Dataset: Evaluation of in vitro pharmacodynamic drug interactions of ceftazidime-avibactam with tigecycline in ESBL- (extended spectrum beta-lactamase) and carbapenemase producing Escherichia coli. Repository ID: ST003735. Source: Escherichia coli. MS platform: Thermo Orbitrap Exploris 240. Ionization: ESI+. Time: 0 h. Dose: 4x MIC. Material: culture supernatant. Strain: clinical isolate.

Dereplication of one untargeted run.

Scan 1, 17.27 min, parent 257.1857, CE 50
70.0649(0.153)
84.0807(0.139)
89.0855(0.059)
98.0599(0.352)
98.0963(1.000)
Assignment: The ion is C13H25N2O3+. (p = 0.97).
Annotated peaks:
  70.0649 C4H8N+
  84.0807 C5H10N+
  98.0599 C5H8NO+
  98.0963 C6H12N+

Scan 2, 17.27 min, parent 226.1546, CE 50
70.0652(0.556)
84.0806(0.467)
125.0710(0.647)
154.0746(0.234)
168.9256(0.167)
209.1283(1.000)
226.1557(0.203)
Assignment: Ion C11H20N3O2+, likely [M+H]+ of C11H19N3O2; structure open. Class: Carboxylic acids and derivatives. (p = 0.82).
Structure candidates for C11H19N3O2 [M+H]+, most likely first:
  NCCCCC1NC(=O)C2CCCN2C1=O: 0.30
  none of these: 0.70
Annotated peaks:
  70.0652 C4H8N+
  84.0806 C5H10N+
  125.0710 C6H9N2O+
  209.1283 C11H17N2O2+ (loss of NH3)
  226.1557 C11H20N3O2+ precursor

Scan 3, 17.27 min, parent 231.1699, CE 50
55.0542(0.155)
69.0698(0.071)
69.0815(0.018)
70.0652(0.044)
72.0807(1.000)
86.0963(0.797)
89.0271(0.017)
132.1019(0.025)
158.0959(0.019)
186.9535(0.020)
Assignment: [M+H]+, C11H22N2O3, CCC(C)C(NC(=O)C(N)C(C)C)C(=O)O, ValylIsoleucine [level 2] Isomers are not excluded. Compound class: Carboxylic acids and derivatives.
Annotated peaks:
  55.0542 C4H7+
  70.0652 C4H8N+
  72.0807 C4H10N+
  86.0963 C5H12N+
  132.1019 C6H14NO2+ (loss of C5H9NO)

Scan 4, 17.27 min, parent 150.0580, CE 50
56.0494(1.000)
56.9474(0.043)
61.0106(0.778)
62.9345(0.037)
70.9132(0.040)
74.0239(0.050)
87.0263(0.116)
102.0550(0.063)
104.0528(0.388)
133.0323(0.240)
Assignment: Level 2: Methionine | C5H11NO2S | [M+H]+ | CSCCC(N)C(=O)O. (Organic acids and derivatives > Carboxylic acids and derivatives).
Annotated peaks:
  56.0494 C3H6N+ (loss of C2H6O2S)
  61.0106 C2H5S+ (loss of C3H7NO2)
  74.0239 C2H4NO2+ (loss of C3H8S)
  87.0263 C4H7S+ (loss of CH5NO2)
  102.0550 C4H8NO2+ (loss of CH4S)
  104.0528 C4H10NS+ (loss of CH2O2)
  133.0323 C5H9O2S+ (loss of NH3)

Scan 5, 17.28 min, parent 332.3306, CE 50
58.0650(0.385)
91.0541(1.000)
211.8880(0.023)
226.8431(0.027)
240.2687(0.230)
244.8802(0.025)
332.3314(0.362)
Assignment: The ion is C23H42N+. Class: Benzene and substituted derivatives. (p = 1.00).
Annotated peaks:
  58.0650 C3H8N+
  91.0541 C7H7+
  240.2687 C16H34N+ (loss of C7H8)
  332.3314 C23H42N+ precursor

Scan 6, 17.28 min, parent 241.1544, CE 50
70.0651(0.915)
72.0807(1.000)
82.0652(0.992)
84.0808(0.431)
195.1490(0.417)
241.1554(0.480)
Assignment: Ion C12H21N2O3+, likely [M+H]+ of C12H20N2O3; structure open. Class: Carboxylic acids and derivatives. (p = 0.82).
Annotated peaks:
  70.0651 C4H8N+
  72.0807 C4H10N+
  82.0652 C5H8N+
  84.0808 C5H10N+
  195.1490 C11H19N2O+ (loss of CH2O2)
  241.1554 C12H21N2O3+ precursor

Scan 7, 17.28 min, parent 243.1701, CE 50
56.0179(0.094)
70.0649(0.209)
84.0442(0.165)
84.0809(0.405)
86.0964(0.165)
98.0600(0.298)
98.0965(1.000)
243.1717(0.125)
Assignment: The ion is C12H23N2O3+. (p = 0.96).
Annotated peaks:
  70.0649 C4H8N+
  84.0442 C4H6NO+
  84.0809 C5H10N+
  86.0964 C5H12N+
  98.0600 C5H8NO+
  98.0965 C6H12N+
  243.1717 C12H23N2O3+ precursor

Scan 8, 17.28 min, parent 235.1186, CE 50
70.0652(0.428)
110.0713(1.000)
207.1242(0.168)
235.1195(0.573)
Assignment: Best structure, with high confidence: Cyclo(his-pro), O=C1C(Cc2cnc[nH]2)N=C(O)C2CCCN12 (C11H14N4O2, [M+H]+). Class: Carboxylic acids and derivatives. (p = 0.98).
Structure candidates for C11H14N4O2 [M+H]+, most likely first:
  Cyclo(his-pro), O=C1C(Cc2cnc[nH]2)N=C(O)C2CCCN12: 0.98
  none of these: 0.02
Annotated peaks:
  70.0652 C4H8N+ pyrrolinium (proline/pyrrolidine immonium)
  110.0713 C5H8N3+ histidine immonium
  207.1242 C10H15N4O+ (loss of CO)
  235.1195 C11H15N4O2+ precursor

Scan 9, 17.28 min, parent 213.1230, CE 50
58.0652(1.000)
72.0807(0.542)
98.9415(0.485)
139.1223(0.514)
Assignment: The ion is C10H17N2O3+. (p = 0.99).
Annotated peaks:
  58.0652 C3H8N+
  72.0807 C4H10N+
  139.1223 C8H15N2+ (loss of C2H2O3)

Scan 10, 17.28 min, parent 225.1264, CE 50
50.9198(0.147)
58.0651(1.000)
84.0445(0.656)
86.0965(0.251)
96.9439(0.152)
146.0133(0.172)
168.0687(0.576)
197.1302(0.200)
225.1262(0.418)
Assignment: The ion is C8H21N2O3S+. Class: Organic sulfonic acids and derivatives. (p = 1.00).
Structure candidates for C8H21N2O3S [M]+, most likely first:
  3-aminopropyl-dimethyl-(3-sulfopropyl)azanium, C[N+](C)(CCCN)CCCS(=O)(=O)O: 0.30
  none of these: 0.70
Annotated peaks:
  58.0651 C3H8N+
  84.0445 C4H6NO+
  86.0965 C5H12N+
  168.0687 C5H14NO3S+ (loss of C3H7N)
  225.1262 C8H21N2O3S+ precursor

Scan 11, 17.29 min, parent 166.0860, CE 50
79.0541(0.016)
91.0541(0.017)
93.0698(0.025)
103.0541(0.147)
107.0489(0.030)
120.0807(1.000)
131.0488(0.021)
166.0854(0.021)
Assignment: Neutral formula C9H11NO2 ([M+H]+); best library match Phenylalanine, SMILES NC(Cc1ccccc1)C(=O)O. Belongs to Organic acids and derivatives > Carboxylic acids and derivatives.
Annotated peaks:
  79.0541 C6H7+ (loss of C3H5NO2)
  91.0541 C7H7+ (loss of C2H5NO2)
  93.0698 C7H9+ (loss of C2H3NO2)
  103.0541 C8H7+ (loss of CH5NO2)
  107.0489 C7H7O+ (loss of C2H5NO)
  120.0807 C8H10N+ (loss of CH2O2)
  131.0488 C9H7O+ (loss of H2O + NH3)
  166.0854 C9H12NO2+ precursor

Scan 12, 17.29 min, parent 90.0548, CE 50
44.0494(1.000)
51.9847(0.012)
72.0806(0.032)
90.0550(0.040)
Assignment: The ion is C3H8NO2+. (p = 1.00).
Structure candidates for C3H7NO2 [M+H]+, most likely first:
  Alanine, CC(N)C(=O)O: 0.31
  none of these: 0.69
Annotated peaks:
  44.0494 C2H6N+ (loss of CH2O2)
  90.0550 C3H8NO2+ precursor

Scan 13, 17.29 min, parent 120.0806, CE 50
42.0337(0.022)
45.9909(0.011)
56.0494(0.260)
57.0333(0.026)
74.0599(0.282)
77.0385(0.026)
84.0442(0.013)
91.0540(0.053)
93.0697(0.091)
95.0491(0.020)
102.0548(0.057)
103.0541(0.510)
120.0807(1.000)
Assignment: The ion is C8H10N+. May be an in-source fragment. (p = 1.00).
Annotated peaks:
  42.0337 C2H4N+ (loss of C6H6)
  56.0494 C3H6N+ (loss of C5H4)
  77.0385 C6H5+ (loss of C2H5N)
  91.0540 C7H7+ (loss of CH3N)
  93.0697 C7H9+ (loss of HCN)
  103.0541 C8H7+ (loss of NH3)
  120.0807 C8H10N+ precursor

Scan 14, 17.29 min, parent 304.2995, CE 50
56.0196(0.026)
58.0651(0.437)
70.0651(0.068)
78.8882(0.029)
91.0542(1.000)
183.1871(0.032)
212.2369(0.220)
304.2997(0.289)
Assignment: The ion is C21H38N+. Class: Benzene and substituted derivatives. (p = 1.00).
Annotated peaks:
  58.0651 C3H8N+
  70.0651 C4H8N+
  91.0542 C7H7+
  212.2369 C14H30N+ (loss of C7H8)
  304.2997 C21H38N+ precursor

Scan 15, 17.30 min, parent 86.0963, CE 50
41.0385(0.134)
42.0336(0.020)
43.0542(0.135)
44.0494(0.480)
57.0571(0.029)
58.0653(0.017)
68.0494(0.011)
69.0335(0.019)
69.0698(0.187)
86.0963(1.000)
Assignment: The ion is C5H12N+. (p = 1.00).
Annotated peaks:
  41.0385 C3H5+ (loss of C2H7N)
  42.0336 C2H4N+ (loss of C3H8)
  43.0542 C3H7+ (loss of C2H5N)
  44.0494 C2H6N+ (loss of C3H6)
  69.0698 C5H9+ (loss of NH3)
  86.0963 C5H12N+ precursor

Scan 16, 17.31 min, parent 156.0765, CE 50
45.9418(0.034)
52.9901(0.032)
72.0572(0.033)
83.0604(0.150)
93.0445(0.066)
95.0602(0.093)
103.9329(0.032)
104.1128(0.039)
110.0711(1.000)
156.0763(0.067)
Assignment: The ion is C6H10N3O2+. Class: Carboxylic acids and derivatives. May be an in-source fragment. (p = 1.00).
Annotated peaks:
  83.0604 C4H7N2+ (loss of C2H3NO2)
  93.0445 C5H5N2+ (loss of CH5NO2)
  95.0602 C5H7N2+ (loss of CH3NO2)
  110.0711 C5H8N3+ (loss of CH2O2)
  156.0763 C6H10N3O2+ precursor

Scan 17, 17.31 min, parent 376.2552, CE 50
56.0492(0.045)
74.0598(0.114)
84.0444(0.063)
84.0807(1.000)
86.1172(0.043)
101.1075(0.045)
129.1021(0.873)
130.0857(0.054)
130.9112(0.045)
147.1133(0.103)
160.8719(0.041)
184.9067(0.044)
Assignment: Ion C16H34N5O5+, likely [M+H]+ of C16H33N5O5; structure open. Class: Polypeptides. (p = 0.99).
Structure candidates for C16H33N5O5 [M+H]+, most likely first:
  lysylthreonyllysine, CC(O)C(NC(=O)C(N)CCCCN)C(=O)NC(CCCCN)C(=O)O: 0.21
  threonyllysyllysine, CC(O)C(N)C(=O)NC(CCCCN)C(=O)NC(CCCCN)C(=O)O: 0.06
  none of these: 0.73
Annotated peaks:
  56.0492 C3H6N+
  74.0598 C3H8NO+
  84.0444 C4H6NO+
  84.0807 C5H10N+
  101.1075 C5H13N2+
  129.1021 C6H13N2O+
  130.0857 C6H12NO2+
  147.1133 C6H15N2O2+

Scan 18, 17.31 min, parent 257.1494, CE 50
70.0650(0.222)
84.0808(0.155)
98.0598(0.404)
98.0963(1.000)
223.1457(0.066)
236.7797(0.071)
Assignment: Ion C12H21N2O4+, likely [M+H]+ of C12H20N2O4; structure open. Class: Carboxylic acids and derivatives. (p = 0.75).
Structure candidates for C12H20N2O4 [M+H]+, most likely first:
  CCC(C)C(NC(=O)CN1CCCC1=O)C(=O)O: 0.10
  CC(C)CC(NC(=O)C1CCCN1C=O)C(=O)O (in silico): 0.06
  CCC(C)C(NC(=O)C1CCCN1C=O)C(=O)O (in silico): 0.05
  CC(C)CC(NC(=O)CN1CCCC1=O)C(=O)O: 0.03
  none of these: 0.76
Annotated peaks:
  70.0650 C4H8N+
  84.0808 C5H10N+
  98.0598 C5H8NO+
  98.0963 C6H12N+
